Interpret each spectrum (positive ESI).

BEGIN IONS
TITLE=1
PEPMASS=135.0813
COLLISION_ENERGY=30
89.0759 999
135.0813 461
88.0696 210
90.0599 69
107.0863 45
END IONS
Not annotated. It comes off at 8.5 min.

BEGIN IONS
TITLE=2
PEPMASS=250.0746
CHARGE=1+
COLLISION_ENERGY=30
81.0336 999 C5H5O+ loss of C4H11NO4S
129.0547 865 C6H9O3+ loss of C3H7NO2S
83.0492 750 C5H7O+ loss of C4H9NO4S
250.0742 566 C9H16NO5S+ (precursor)
186.0222 216 C7H8NO3S+ loss of C2H8O2
111.0442 147 C6H7O2+ loss of C3H9NO3S
122.0272 133 C3H8NO2S+ loss of C6H8O3
158.0272 83 C6H8NO2S+ loss of C3H8O3
213.0348 76
55.0547 70 C4H7+ loss of C5H9NO5S
END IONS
Likely formula C9H15NO5S ([M+H]+, ion C9H16NO5S+). Likely class: Carboxylic acids and derivatives. Confidence 0.74. It comes off at 8.6 min.

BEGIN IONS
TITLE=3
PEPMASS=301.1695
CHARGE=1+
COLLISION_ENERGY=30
156.1496 999 C8H18N3+ loss of C5H7NO2S
85.0761 709 C4H9N2+
301.1700 517 C13H25N4O2S+ (precursor)
72.0809 385 C4H10N+
257.1794 140 C12H25N4S+ loss of CO2
146.0271 114 C5H8NO2S+ loss of C8H17N3
186.1060 80 C8H16N3S+ loss of C5H9NO2
230.0958 53 C9H16N3O2S+ loss of C4H9N
70.0652 44 C4H8N+
END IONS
Level 4: C13H24N4O2S | [M+H]+. It comes off at 8.7 min.

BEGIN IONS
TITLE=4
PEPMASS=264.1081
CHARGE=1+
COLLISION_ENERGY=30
246.0974 999 C10H16NO6+ loss of H2O
264.1078 678 C10H18NO7+ (precursor)
144.0656 621 C6H10NO3+ loss of C4H8O4
186.0762 414 C8H12NO4+ loss of C2H6O3
97.0285 297 C5H5O2+ loss of C5H13NO5
120.0656 251 C4H10NO3+ loss of C6H8O4
102.0551 246 C4H8NO2+ loss of C6H10O5
98.0601 225 C5H8NO+ loss of C5H10O6
198.0761 185 C9H12NO4+ loss of CH6O3
200.0918 151 C9H14NO4+ loss of CH2O2 + H2O
END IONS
Composition C10H18NO7+; not identified further. Confidence 0.98. It comes off at 8.8 min.

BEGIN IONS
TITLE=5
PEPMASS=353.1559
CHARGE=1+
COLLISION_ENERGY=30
269.1133 999 C12H17N2O5+ loss of CH8O4
317.1345 981 C13H21N2O7+ loss of 2 H2O
174.0763 934 C7H12NO4+ loss of C6H13NO5
208.0607 819 C10H10NO4+ loss of C3H15NO5
130.0863 446 C6H12NO2+
335.1451 408 C13H23N2O8+ loss of H2O
353.1556 334 C13H25N2O9+ (precursor)
128.0706 325 C6H10NO2+
238.0712 276 C11H12NO5+ loss of C2H13NO4
62.0603 272 C2H8NO+
END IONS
Likely formula C13H24N2O9 ([M+H]+, ion C13H25N2O9+). Likely class: Carboxylic acids and derivatives. Confidence 0.99. It comes off at 8.9 min.

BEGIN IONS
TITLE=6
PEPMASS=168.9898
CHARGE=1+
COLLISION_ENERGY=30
150.9792 999 C3H4O5P+ loss of H2O
122.9843 305 C2H4O4P+ loss of CH2O2
168.9897 248 C3H6O6P+ (precursor)
98.9842 244 H4O4P+ loss of C3H2O2
140.9947 64 C2H6O5P+ loss of CO
151.0869 54
END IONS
Likely formula C3H5O6P ([M+H]+, ion C3H6O6P+). Confidence 0.98. It comes off at 9.0 min.
Ranked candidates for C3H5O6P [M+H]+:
  0.30 Phosphoenolpyruvate, C=C(OP(=O)(O)O)C(=O)O
  0.06 O=CC(C=O)OP(=O)(O)O (in silico)
  0.04 O=C(CO)C(=O)P(=O)(O)O (in silico)
  0.04 Phosphonopyruvate, O=C(O)C(=O)CP(=O)(O)O
  0.56 something else

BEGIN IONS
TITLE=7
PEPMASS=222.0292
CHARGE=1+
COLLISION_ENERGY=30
222.0293 999 C5H14KNO4P+ (precursor)
162.9557 682 C2H5KO4P+ loss of C3H9N
86.0965 436 C5H12N+ loss of H2KO4P
106.0496 49
218.2367 28
END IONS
Composition C5H14KNO4P+; not identified further. This ion alone may not settle the call. Confidence 0.95. It comes off at 9.0 min.

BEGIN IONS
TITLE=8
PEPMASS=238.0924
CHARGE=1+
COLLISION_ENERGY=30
220.0818 999 C8H14NO6+ loss of H2O
202.0712 796 C8H12NO5+ loss of 2 H2O
221.0117 592
148.9905 537
202.0171 517
88.0394 387 C3H6NO2+ loss of C5H10O5
192.0655 332
97.0285 325 C5H5O2+ loss of C3H11NO5
120.9955 324
192.0333 248
END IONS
Likely formula C8H15NO7 ([M+H]+, ion C8H16NO7+). Confidence 0.98. It comes off at 9.1 min.

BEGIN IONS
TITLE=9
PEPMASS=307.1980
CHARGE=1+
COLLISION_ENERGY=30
307.1977 999 C12H27N4O5+ (precursor)
187.1555 254 C8H19N4O+ loss of C4H8O4
109.0285 190 C6H5O2+ loss of C6H22N4O3
271.1764 175 C12H23N4O3+ loss of 2 H2O
216.1232 166 C10H18NO4+ loss of C2H9N3O
128.1183 144 C6H14N3+ loss of C6H13NO5
74.0714 127
145.1450 126 C6H17N4+ loss of C6H10O5
70.0653 111 C4H8N+
72.0809 90 C4H10N+
END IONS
Likely formula C12H26N4O5 ([M+H]+, ion C12H27N4O5+). Confidence 0.90. It comes off at 9.4 min.

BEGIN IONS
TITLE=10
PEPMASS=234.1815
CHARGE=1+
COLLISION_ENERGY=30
234.1815 999 C10H24N3O3+ (precursor)
217.1549 436 C10H21N2O3+ loss of NH3
72.0809 398 C4H10N+ loss of C6H14N2O3
146.0813 293 C6H12NO3+ loss of C4H12N2
160.0970 79 C7H14NO3+ loss of C3H10N2
163.1079 73 C6H15N2O3+ loss of C4H9N
58.0654 36 C3H8N+ loss of C7H16N2O3
177.1237 24 C7H17N2O3+ loss of C3H7N
112.1122 21 C7H14N+ loss of C3H10N2O3
END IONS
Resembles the [M+H]+ spectrum of 3-hydroxypropionyl spermidine (NCCCNCCCCNC(=O)CCO, m/z 218.1863); the precursor differs by +O. Ion C10H24N3O3+, neutral C10H23N3O3. Most simply an extra oxygen (hydroxylated or oxidized form), position undetermined. It comes off at 9.4 min.

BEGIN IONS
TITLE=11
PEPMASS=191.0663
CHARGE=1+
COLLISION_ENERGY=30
76.0394 999 C2H6NO2+ loss of C4H5NO3
145.0609 990 C5H9N2O3+ loss of CH2O2
84.0809 860 C5H10N+ loss of CHNO5
70.0289 826 C3H4NO+ loss of C3H7NO4
130.0864 815
72.0809 450 C4H10N+ loss of C2HNO5
74.0238 393 C2H4NO2+ loss of C4H7NO3
191.0660 342 C6H11N2O5+ (precursor)
88.0394 293 C3H6NO2+ loss of C3H5NO3
173.1408 258
END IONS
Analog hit: Aspartyl-Aspartate | NC(CC(=O)O)C(=O)NC(CC(=O)O)C(=O)O | [M+H]+ | delta -58.0055 | -C2H2O2. Formula C6H10N2O5, [M+H]+. The formula is firmer than the structure. It comes off at 9.4 min.

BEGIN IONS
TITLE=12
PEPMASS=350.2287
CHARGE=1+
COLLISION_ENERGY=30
350.2286 999 C15H32N3O6+ (precursor)
157.1336 421 C8H17N2O+ loss of C7H15NO5
112.0757 324 C6H10NO+
171.1492 237 C9H19N2O+ loss of C6H13NO5
70.0652 218 C4H8N+
314.2075 166 C15H28N3O4+ loss of 2 H2O
188.1758 154 C9H22N3O+ loss of C6H10O5
332.2179 149 C15H30N3O5+ loss of H2O
143.1180 143 C7H15N2O+
100.0757 134 C5H10NO+
END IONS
Likely formula C15H31N3O6 ([M+H]+, ion C15H32N3O6+). Confidence 0.95. It comes off at 9.5 min.

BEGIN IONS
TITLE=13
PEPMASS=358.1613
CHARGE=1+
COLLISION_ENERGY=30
358.1610 999 C15H24N3O7+ (precursor)
184.0736 850 C9H12O4+•
242.1502 446 C11H20N3O3+ loss of C4H4O4
142.0864 265 C7H12NO2+
198.1240 227 C9H16N3O2+ loss of C6H8O5
286.1763 168 C13H24N3O4+ loss of C2O3
314.1713 136 C14H24N3O5+ loss of CO2
268.1293 116 C12H18N3O4+ loss of C3H6O3
286.1395 100 C12H20N3O5+ loss of C3H4O2
70.0654 98 C4H8N+
END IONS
Formula only (level 4): C15H23N3O7, [M+H]+. It comes off at 9.6 min.

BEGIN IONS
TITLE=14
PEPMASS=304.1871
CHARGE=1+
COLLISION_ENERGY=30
304.1869 999 C13H26N3O5+ (precursor)
84.0809 172 C5H10N+
130.0864 128 C6H12NO2+ loss of C7H14N2O3
189.1600 119 C9H21N2O2+ loss of C4H5NO3
185.0922 114 C8H13N2O3+ loss of C5H13NO2
60.0811 73 C3H10N+
286.1404 64
142.0976 63 C6H12N3O+ loss of C7H14O4
245.1135 53 C10H17N2O5+ loss of C3H9N
88.0394 38 C3H6NO2+
END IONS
Ion formula probably C13H26N3O5+. Confidence 0.81. It comes off at 9.6 min.

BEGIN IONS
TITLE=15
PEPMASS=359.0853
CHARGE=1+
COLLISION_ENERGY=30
208.0608 999
130.0499 389 C5H8NO3+
226.0712 267
359.0851 263 C10H20N2O10P+ (precursor)
180.0659 208 C9H10NO3+ loss of CH10NO7P
225.0869 177
97.0287 165 C5H5O2+
324.0481 136 C10H15NO9P+ loss of H2O + NH3
147.0767 114 C5H11N2O3+
244.0824 78
END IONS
Likely formula C10H19N2O10P ([M+H]+, ion C10H20N2O10P+). Confidence 0.97. It comes off at 9.9 min.
Ranked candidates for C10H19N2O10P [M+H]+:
  0.21 NC(=O)CCC(NCC(=O)C(O)C(O)COP(=O)(O)O)C(=O)O (in silico)
  0.05 NC(=O)CCC(NC1OC(COP(=O)(O)O)C(O)C1O)C(=O)O
  0.74 something else

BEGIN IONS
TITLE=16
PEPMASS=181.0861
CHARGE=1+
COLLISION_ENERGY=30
181.0851 999 C10H13O3+ (precursor)
149.0599 845 C9H9O2+ loss of CH4O
121.0650 732 C8H9O+ loss of C2H4O2
93.0701 349 C7H9+ loss of C3H4O3
103.0543 235 C8H7+ loss of C2H6O3
91.0544 206 C7H7+ loss of C3H6O3
163.0867 119
166.0620 105
95.0489 49 C6H7O+ loss of C4H6O2
135.0918 48
END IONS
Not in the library, but it fragments like 2,6-Dimethoxy-4-methylphenol (COc1cc(C)cc(OC)c1O) offset by +12.0000 = +C. That gives C10H12O3 ([M+H]+). The link is tentative. It comes off at 11.5 min.

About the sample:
Species: Arabidopsis thaliana
Acquired on: Thermo Q Exactive HF hybrid Orbitrap
Method: HILIC amide, positive mode
Material: plant tissue
Dataset: Arabidopsis Nit1 knockout metabolomics
Repository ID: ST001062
